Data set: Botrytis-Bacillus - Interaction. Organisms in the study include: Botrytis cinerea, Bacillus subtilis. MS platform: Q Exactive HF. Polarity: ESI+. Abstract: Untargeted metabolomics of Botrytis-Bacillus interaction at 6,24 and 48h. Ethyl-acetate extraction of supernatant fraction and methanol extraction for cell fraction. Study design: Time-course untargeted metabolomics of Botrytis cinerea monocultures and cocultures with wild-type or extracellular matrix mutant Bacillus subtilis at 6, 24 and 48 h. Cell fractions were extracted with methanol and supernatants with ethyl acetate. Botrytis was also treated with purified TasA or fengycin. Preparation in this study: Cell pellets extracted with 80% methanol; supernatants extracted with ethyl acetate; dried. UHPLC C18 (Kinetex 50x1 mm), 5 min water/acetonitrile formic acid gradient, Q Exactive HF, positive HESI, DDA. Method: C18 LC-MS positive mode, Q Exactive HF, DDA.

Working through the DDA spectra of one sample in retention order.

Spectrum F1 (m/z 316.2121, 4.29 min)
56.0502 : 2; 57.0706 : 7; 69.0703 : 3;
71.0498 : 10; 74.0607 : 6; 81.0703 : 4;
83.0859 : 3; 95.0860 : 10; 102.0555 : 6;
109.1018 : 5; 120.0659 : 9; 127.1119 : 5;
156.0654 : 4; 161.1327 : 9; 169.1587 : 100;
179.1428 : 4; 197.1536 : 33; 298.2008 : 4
Composition C16H30NO5+; not identified further. Likely class: Carboxylic acids and derivatives. (p = 1.00).
Peak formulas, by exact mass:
57.0706 C4H9+
71.0498 C4H7O+
74.0607 C3H8NO+
81.0703 C6H9+
95.0860 C7H11+
102.0555 C4H8NO2+
109.1018 C8H13+
120.0659 C4H10NO3+
127.1119 C8H15O+
161.1327 C12H17+
169.1587 C11H21O+
197.1536 C12H21O2+
298.2008 C16H28NO4+

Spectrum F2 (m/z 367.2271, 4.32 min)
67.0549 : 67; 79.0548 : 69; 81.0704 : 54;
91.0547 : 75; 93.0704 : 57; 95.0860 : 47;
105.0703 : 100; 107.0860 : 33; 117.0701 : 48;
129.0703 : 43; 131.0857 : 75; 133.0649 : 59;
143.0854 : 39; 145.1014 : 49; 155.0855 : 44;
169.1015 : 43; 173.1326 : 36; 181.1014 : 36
Composition C24H31O3+; not identified further. (p = 1.00).
Peak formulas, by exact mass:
67.0549 C5H7+
79.0548 C6H7+
81.0704 C6H9+
91.0547 C7H7+
93.0704 C7H9+
95.0860 C7H11+
105.0703 C8H9+
107.0860 C8H11+
117.0701 C9H9+
129.0703 C10H9+
131.0857 C10H11+
133.0649 C9H9O+
143.0854 C11H11+
145.1014 C11H13+
155.0855 C12H11+
169.1015 C13H13+
173.1326 C13H17+
181.1014 C14H13+

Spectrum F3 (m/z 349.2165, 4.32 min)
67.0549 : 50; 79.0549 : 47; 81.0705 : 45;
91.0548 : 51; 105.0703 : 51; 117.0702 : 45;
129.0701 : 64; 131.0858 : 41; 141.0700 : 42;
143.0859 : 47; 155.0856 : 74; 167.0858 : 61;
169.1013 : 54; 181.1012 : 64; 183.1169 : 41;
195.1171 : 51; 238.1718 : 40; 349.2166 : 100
Composition C24H29O2+; not identified further. (p = 0.99).
Peak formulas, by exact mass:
67.0549 C5H7+
79.0549 C6H7+
81.0705 C6H9+
91.0548 C7H7+
105.0703 C8H9+
117.0702 C9H9+
129.0701 C10H9+
131.0858 C10H11+
141.0700 C11H9+
143.0859 C11H11+
155.0856 C12H11+
167.0858 C13H11+
169.1013 C13H13+
181.1012 C14H13+
183.1169 C14H15+
195.1171 C15H15+
238.1718 C18H22+•
349.2166 C24H29O2+ (precursor)

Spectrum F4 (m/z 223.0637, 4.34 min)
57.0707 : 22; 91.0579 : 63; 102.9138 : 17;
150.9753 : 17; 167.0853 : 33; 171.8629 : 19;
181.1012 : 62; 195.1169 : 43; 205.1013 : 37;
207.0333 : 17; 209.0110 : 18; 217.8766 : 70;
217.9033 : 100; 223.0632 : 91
No annotation.

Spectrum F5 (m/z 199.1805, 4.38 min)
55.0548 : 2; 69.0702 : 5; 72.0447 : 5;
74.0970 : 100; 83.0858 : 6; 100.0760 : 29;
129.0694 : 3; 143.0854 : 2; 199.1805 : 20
Ion C11H23N2O+, likely [M+H]+ of C11H22N2O; structure open. (p = 0.96).
Ranked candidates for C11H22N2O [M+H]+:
3-cyclohexyl-1,1-diethylurea, CCN(CC)C(=O)NC1CCCCC1 0.20
none of these 0.80
Peak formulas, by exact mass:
69.0702 C5H9+
72.0447 C3H6NO+
74.0970 C4H12N+
83.0858 C6H11+
100.0760 C5H10NO+
199.1805 C11H23N2O+ (precursor)

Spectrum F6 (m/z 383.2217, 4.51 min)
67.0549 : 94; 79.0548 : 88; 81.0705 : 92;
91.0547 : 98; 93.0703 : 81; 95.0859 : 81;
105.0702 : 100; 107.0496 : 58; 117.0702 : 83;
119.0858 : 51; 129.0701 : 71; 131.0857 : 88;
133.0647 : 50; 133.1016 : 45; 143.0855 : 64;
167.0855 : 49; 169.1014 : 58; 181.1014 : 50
Composition C24H31O4+; not identified further. (p = 1.00).
Peak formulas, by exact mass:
67.0549 C5H7+
79.0548 C6H7+
81.0705 C6H9+
91.0547 C7H7+
93.0703 C7H9+
95.0859 C7H11+
105.0702 C8H9+
107.0496 C7H7O+
117.0702 C9H9+
119.0858 C9H11+
129.0701 C10H9+
131.0857 C10H11+
133.0647 C9H9O+
133.1016 C10H13+
143.0855 C11H11+
167.0855 C13H11+
169.1014 C13H13+
181.1014 C14H13+

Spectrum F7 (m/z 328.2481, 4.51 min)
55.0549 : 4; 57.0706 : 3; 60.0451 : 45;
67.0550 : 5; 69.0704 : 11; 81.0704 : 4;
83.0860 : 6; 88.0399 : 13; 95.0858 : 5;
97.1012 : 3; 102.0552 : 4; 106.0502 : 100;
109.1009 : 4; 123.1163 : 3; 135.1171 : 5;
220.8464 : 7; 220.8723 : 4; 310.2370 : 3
Ion C18H34NO4+, likely [M+H]+ of C18H33NO4; structure open. (p = 0.90).
Peak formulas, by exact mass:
60.0451 C2H6NO+
67.0550 C5H7+
69.0704 C5H9+
81.0704 C6H9+
83.0860 C6H11+
88.0399 C3H6NO2+
95.0858 C7H11+
102.0552 C4H8NO2+
106.0502 C3H8NO3+
109.1009 C8H13+
135.1171 C10H15+

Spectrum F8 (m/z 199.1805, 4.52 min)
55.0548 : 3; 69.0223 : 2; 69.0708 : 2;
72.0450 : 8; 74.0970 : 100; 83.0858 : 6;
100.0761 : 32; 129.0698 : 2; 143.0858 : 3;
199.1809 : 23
Ion C11H23N2O+, likely [M+H]+ of C11H22N2O; structure open. Likely class: Organic carbonic acids and derivatives. (p = 0.96).
Ranked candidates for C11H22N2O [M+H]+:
3-cyclohexyl-1,1-diethylurea, CCN(CC)C(=O)NC1CCCCC1 0.20
none of these 0.80
Peak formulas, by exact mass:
72.0450 C3H6NO+
74.0970 C4H12N+
83.0858 C6H11+
100.0761 C5H10NO+
199.1809 C11H23N2O+ (precursor)

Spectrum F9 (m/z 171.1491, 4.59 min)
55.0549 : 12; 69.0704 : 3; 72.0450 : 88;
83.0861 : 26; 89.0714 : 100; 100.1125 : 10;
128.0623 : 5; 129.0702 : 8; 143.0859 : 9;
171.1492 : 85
Ion C9H19N2O+, likely [M+H]+ of C9H18N2O; structure open. (p = 0.91).
Ranked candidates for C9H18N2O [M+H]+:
3-Cyclohexyl-1,1-dimethylurea, CN(C)C(=O)NC1CCCCC1 0.49
none of these 0.51
Peak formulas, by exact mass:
55.0549 C4H7+
72.0450 C3H6NO+
83.0861 C6H11+
89.0714 C3H9N2O+
100.1125 C6H14N+
171.1492 C9H19N2O+ (precursor)

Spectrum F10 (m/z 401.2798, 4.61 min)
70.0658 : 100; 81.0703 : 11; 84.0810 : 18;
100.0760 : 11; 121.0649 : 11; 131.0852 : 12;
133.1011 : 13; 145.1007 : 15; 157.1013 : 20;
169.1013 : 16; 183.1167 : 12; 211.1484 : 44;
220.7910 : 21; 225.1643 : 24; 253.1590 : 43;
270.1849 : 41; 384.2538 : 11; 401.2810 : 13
Best ion formula, uncertain: C24H37N2O3+. (p = 0.74).
Peak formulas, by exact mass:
70.0658 C4H8N+
81.0703 C6H9+
84.0810 C5H10N+
100.0760 C5H10NO+
121.0649 C8H9O+
131.0852 C10H11+
133.1011 C10H13+
145.1007 C11H13+
157.1013 C12H13+
169.1013 C13H13+
183.1167 C14H15+
211.1484 C16H19+
225.1643 C17H21+
253.1590 C18H21O+
270.1849 C18H24NO+
384.2538 C24H34NO3+
401.2810 C24H37N2O3+ (precursor)

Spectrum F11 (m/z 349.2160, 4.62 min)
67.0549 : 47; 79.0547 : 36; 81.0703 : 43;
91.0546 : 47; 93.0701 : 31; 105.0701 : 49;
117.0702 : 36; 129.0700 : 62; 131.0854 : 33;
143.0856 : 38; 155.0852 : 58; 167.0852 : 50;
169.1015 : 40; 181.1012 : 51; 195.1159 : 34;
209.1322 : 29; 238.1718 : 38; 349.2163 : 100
Composition C24H29O2+; not identified further. (p = 0.99).
Peak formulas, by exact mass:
67.0549 C5H7+
79.0547 C6H7+
81.0703 C6H9+
91.0546 C7H7+
93.0701 C7H9+
105.0701 C8H9+
117.0702 C9H9+
129.0700 C10H9+
131.0854 C10H11+
143.0856 C11H11+
155.0852 C12H11+
167.0852 C13H11+
169.1015 C13H13+
181.1012 C14H13+
209.1322 C16H17+
238.1718 C18H22+•
349.2163 C24H29O2+ (precursor)

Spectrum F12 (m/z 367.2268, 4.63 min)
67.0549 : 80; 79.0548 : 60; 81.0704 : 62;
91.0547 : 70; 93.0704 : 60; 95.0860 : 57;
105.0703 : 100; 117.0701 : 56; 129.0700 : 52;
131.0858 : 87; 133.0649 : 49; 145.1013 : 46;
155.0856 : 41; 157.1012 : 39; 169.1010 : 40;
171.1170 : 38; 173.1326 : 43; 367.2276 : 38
Composition C24H31O3+; not identified further. (p = 1.00).
Peak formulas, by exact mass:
67.0549 C5H7+
79.0548 C6H7+
81.0704 C6H9+
91.0547 C7H7+
93.0704 C7H9+
95.0860 C7H11+
105.0703 C8H9+
117.0701 C9H9+
129.0700 C10H9+
131.0858 C10H11+
133.0649 C9H9O+
145.1013 C11H13+
155.0856 C12H11+
157.1012 C12H13+
169.1010 C13H13+
171.1170 C13H15+
173.1326 C13H17+
367.2276 C24H31O3+ (precursor)

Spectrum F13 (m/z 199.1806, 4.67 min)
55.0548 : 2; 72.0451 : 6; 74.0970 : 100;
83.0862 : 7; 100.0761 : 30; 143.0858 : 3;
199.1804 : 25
Ion C11H23N2O+, likely [M+H]+ of C11H22N2O; structure open. Likely class: Organic carbonic acids and derivatives. (p = 0.96).
Ranked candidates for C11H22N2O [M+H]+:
3-cyclohexyl-1,1-diethylurea, CCN(CC)C(=O)NC1CCCCC1 0.20
none of these 0.80
Peak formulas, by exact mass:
72.0451 C3H6NO+
74.0970 C4H12N+
83.0862 C6H11+
100.0761 C5H10NO+
199.1804 C11H23N2O+ (precursor)

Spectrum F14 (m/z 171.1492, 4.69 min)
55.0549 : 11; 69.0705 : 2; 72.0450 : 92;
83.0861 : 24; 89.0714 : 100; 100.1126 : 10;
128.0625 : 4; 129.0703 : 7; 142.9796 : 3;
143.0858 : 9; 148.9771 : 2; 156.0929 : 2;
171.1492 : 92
Ion C9H19N2O+, likely [M+H]+ of C9H18N2O; structure open. (p = 0.91).
Ranked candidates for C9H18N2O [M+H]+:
3-Cyclohexyl-1,1-dimethylurea, CN(C)C(=O)NC1CCCCC1 0.49
none of these 0.51
Peak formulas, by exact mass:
55.0549 C4H7+
72.0450 C3H6NO+
83.0861 C6H11+
89.0714 C3H9N2O+
100.1126 C6H14N+
171.1492 C9H19N2O+ (precursor)

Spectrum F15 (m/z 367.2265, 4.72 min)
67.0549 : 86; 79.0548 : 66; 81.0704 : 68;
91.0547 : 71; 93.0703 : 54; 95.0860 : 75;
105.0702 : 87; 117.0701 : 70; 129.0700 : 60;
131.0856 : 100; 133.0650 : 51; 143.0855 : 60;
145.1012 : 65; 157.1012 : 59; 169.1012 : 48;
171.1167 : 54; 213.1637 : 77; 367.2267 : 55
Composition C24H31O3+; not identified further. (p = 1.00).
Peak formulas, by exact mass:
67.0549 C5H7+
79.0548 C6H7+
81.0704 C6H9+
91.0547 C7H7+
93.0703 C7H9+
95.0860 C7H11+
105.0702 C8H9+
117.0701 C9H9+
129.0700 C10H9+
131.0856 C10H11+
133.0650 C9H9O+
143.0855 C11H11+
145.1012 C11H13+
157.1012 C12H13+
169.1012 C13H13+
171.1167 C13H15+
213.1637 C16H21+
367.2267 C24H31O3+ (precursor)

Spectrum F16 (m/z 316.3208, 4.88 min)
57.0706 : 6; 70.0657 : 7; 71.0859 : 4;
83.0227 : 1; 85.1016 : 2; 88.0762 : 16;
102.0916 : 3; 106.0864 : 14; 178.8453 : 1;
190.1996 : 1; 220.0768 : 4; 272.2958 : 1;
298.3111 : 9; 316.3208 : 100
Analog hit: Lauryldiethanolamine | CCCCCCCCCCCCN(CCO)CCO | [M+H]+ | delta +42.0470 | +C3H6. Formula C19H41NO2, [M+H]+. Likely change: C3H6 more (longer chain). The formula is firmer than the structure.
Peak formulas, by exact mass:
57.0706 C4H9+
70.0657 C4H8N+
71.0859 C5H11+
85.1016 C6H13+
88.0762 C4H10NO+
102.0916 C5H12NO+
106.0864 C4H12NO2+
272.2958 C17H38NO+
298.3111 C19H40NO+
316.3208 C19H42NO2+ (precursor)

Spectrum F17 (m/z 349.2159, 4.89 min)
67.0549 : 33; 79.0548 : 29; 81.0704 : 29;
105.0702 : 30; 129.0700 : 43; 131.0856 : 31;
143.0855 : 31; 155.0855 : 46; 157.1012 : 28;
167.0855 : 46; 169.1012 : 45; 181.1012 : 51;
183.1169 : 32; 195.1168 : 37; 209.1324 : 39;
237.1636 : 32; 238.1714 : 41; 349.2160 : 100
Composition C24H29O2+; not identified further. (p = 0.99).
Peak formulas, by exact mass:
67.0549 C5H7+
79.0548 C6H7+
81.0704 C6H9+
105.0702 C8H9+
129.0700 C10H9+
131.0856 C10H11+
143.0855 C11H11+
155.0855 C12H11+
157.1012 C12H13+
167.0855 C13H11+
169.1012 C13H13+
181.1012 C14H13+
183.1169 C14H15+
195.1168 C15H15+
209.1324 C16H17+
237.1636 C18H21+
238.1714 C18H22+•
349.2160 C24H29O2+ (precursor)

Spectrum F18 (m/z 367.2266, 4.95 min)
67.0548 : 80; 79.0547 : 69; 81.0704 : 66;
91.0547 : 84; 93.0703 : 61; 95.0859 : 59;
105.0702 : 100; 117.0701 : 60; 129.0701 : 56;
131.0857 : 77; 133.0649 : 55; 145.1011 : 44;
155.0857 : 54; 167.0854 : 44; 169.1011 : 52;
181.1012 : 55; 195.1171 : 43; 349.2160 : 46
Composition C24H31O3+; not identified further. (p = 1.00).
Peak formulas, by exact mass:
67.0548 C5H7+
79.0547 C6H7+
81.0704 C6H9+
91.0547 C7H7+
93.0703 C7H9+
95.0859 C7H11+
105.0702 C8H9+
117.0701 C9H9+
129.0701 C10H9+
131.0857 C10H11+
133.0649 C9H9O+
145.1011 C11H13+
155.0857 C12H11+
167.0854 C13H11+
169.1011 C13H13+
181.1012 C14H13+
195.1171 C15H15+
349.2160 C24H29O2+

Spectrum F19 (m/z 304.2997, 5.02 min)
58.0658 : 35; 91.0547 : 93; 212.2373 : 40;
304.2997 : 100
Benzododecinium, CCCCCCCCCCCC[N+](C)(C)Cc1ccccc1 or a close isomer (C21H38N, [M]+). Likely class: Benzene and substituted derivatives. (p = 0.97).
Ranked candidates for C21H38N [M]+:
Benzododecinium, CCCCCCCCCCCC[N+](C)(C)Cc1ccccc1 0.97
none of these 0.03
Peak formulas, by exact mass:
58.0658 C3H8N+
91.0547 C7H7+
212.2373 C14H30N+
304.2997 C21H38N+ (precursor)

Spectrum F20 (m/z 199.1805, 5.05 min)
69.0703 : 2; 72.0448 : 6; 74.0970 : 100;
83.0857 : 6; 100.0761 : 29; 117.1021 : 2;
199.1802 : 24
Ion C11H23N2O+, likely [M+H]+ of C11H22N2O; structure open. Likely class: Organic carbonic acids and derivatives. (p = 0.96).
Ranked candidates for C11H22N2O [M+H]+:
3-cyclohexyl-1,1-diethylurea, CCN(CC)C(=O)NC1CCCCC1 0.20
none of these 0.80
Peak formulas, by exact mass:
72.0448 C3H6NO+
74.0970 C4H12N+
83.0857 C6H11+
100.0761 C5H10NO+
199.1802 C11H23N2O+ (precursor)

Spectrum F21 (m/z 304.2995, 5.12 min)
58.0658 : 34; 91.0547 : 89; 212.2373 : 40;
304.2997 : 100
Benzododecinium, CCCCCCCCCCCC[N+](C)(C)Cc1ccccc1 or a close isomer (C21H38N, [M]+). (p = 0.97).
Ranked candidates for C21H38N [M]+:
Benzododecinium, CCCCCCCCCCCC[N+](C)(C)Cc1ccccc1 0.97
none of these 0.03
Peak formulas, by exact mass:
58.0658 C3H8N+
91.0547 C7H7+
212.2373 C14H30N+
304.2997 C21H38N+ (precursor)

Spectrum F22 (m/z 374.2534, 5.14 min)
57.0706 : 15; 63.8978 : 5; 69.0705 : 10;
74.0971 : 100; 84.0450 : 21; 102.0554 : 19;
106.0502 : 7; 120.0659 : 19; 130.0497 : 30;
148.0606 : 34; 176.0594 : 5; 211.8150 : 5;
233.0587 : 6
Ion C19H36NO6+, likely [M+H]+ of C19H35NO6; structure open. Likely class: Carboxylic acids and derivatives. (p = 0.98).
Ranked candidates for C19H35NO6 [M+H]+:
3-hydroxytetradecanoyl glutamic acid, CCCCCCCCCCCC(O)CC(=O)NC(CCC(=O)O)C(=O)O (in silico) 0.07
CCCCCCCCCCCCC(O)C(=O)NC(CCC(=O)O)C(=O)O (in silico) 0.03
none of these 0.90
Peak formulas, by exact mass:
57.0706 C4H9+
69.0705 C5H9+
74.0971 C4H12N+
84.0450 C4H6NO+
102.0554 C4H8NO2+
106.0502 C3H8NO3+
120.0659 C4H10NO3+
130.0497 C5H8NO3+
148.0606 C5H10NO4+

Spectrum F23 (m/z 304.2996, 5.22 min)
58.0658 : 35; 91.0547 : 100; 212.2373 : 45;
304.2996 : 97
Benzododecinium, CCCCCCCCCCCC[N+](C)(C)Cc1ccccc1 or a close isomer (C21H38N, [M]+). Likely class: Benzene and substituted derivatives. (p = 0.97).
Ranked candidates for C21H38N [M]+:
Benzododecinium, CCCCCCCCCCCC[N+](C)(C)Cc1ccccc1 0.97
none of these 0.03
Peak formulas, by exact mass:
58.0658 C3H8N+
91.0547 C7H7+
212.2373 C14H30N+
304.2996 C21H38N+ (precursor)

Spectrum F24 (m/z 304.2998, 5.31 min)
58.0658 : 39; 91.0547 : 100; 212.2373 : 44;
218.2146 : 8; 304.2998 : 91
Benzododecinium, CCCCCCCCCCCC[N+](C)(C)Cc1ccccc1 or a close isomer (C21H38N, [M]+). Likely class: Benzene and substituted derivatives. (p = 0.97).
Ranked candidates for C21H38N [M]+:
Benzododecinium, CCCCCCCCCCCC[N+](C)(C)Cc1ccccc1 0.97
none of these 0.03
Peak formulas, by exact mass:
58.0658 C3H8N+
91.0547 C7H7+
212.2373 C14H30N+
304.2998 C21H38N+ (precursor)

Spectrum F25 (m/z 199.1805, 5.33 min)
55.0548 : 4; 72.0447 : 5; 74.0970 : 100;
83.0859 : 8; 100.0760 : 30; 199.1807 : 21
Composition C11H23N2O+; not identified further. Likely class: Organic carbonic acids and derivatives. Possibly formed in the source. (p = 1.00).
Peak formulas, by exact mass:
72.0447 C3H6NO+
74.0970 C4H12N+
83.0859 C6H11+
100.0760 C5H10NO+
199.1807 C11H23N2O+ (precursor)

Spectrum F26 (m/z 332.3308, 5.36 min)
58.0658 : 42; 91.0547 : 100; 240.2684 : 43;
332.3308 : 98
Benzyl-dimethyl-tetradecylammonium, CCCCCCCCCCCCCC[N+](C)(C)Cc1ccccc1 or a close isomer (C23H42N, [M]+). (p = 0.97).
Ranked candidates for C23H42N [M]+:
Benzyl-dimethyl-tetradecylammonium, CCCCCCCCCCCCCC[N+](C)(C)Cc1ccccc1 0.97
none of these 0.03
Peak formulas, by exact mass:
58.0658 C3H8N+
91.0547 C7H7+
240.2684 C16H34N+
332.3308 C23H42N+ (precursor)

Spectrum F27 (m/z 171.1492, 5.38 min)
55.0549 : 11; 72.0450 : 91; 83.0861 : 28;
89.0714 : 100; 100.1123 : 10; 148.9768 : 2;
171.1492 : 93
Ion C9H19N2O+, likely [M+H]+ of C9H18N2O; structure open. (p = 0.90).
Ranked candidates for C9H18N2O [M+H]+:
3-Cyclohexyl-1,1-dimethylurea, CN(C)C(=O)NC1CCCCC1 0.28
none of these 0.72
Peak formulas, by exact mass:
55.0549 C4H7+
72.0450 C3H6NO+
83.0861 C6H11+
89.0714 C3H9N2O+
100.1123 C6H14N+
171.1492 C9H19N2O+ (precursor)

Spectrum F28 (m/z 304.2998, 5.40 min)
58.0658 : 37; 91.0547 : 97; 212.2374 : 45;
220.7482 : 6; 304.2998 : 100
Benzododecinium, CCCCCCCCCCCC[N+](C)(C)Cc1ccccc1 or a close isomer (C21H38N, [M]+). Likely class: Benzene and substituted derivatives. (p = 0.97).
Ranked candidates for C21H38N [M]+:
Benzododecinium, CCCCCCCCCCCC[N+](C)(C)Cc1ccccc1 0.97
none of these 0.03
Peak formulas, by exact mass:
58.0658 C3H8N+
91.0547 C7H7+
212.2374 C14H30N+
304.2998 C21H38N+ (precursor)

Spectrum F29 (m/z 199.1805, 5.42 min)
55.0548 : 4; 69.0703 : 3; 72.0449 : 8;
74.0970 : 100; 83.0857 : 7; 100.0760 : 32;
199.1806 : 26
Composition C11H23N2O+; not identified further. Likely class: Organic carbonic acids and derivatives. Possibly formed in the source. (p = 1.00).
Peak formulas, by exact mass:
55.0548 C4H7+
72.0449 C3H6NO+
74.0970 C4H12N+
83.0857 C6H11+
100.0760 C5H10NO+
199.1806 C11H23N2O+ (precursor)
